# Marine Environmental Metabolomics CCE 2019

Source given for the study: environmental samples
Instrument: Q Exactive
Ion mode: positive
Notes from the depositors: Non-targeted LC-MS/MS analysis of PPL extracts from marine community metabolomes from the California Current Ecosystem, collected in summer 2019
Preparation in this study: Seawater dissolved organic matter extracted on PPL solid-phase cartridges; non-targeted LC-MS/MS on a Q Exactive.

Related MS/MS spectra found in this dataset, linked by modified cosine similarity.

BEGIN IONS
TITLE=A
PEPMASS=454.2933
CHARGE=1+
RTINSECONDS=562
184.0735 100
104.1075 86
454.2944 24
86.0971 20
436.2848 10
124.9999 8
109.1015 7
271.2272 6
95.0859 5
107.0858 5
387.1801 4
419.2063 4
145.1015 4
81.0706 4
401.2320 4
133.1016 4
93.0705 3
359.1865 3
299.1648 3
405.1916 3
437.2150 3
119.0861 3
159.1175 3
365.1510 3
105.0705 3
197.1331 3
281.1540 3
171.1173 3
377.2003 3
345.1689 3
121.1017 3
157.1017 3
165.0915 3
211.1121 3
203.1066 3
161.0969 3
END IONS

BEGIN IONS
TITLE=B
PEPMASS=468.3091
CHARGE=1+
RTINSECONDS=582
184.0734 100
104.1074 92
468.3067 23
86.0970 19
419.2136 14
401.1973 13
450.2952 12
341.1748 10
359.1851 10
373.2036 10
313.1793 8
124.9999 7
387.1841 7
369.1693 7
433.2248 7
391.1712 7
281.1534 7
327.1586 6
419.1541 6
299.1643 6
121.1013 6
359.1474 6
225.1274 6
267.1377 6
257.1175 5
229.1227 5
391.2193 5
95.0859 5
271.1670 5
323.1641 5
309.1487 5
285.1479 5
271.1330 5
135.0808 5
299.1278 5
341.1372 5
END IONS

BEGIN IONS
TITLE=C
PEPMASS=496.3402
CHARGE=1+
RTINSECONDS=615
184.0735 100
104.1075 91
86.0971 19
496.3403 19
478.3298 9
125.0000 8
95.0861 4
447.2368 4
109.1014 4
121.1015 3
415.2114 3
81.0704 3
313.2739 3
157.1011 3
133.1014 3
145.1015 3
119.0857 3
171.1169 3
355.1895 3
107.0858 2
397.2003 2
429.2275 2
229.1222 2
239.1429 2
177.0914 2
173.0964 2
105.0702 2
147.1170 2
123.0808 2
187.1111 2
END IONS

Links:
C = A +C3H6 (42.0469)
B = A +CH2 (14.0158)

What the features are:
A: Level 3: LPC 13:0 | C21H44NO7P | [M+H]+. Branching and the place of the chain on the backbone are not determined.
C: LPC 16:0, C24H50NO7P, [M+H]+; lysophosphatidylcholine by its class-specific fragments.
B: lysophosphatidylcholine; LPC 14:0; C22H46NO7P; [M+H]+.
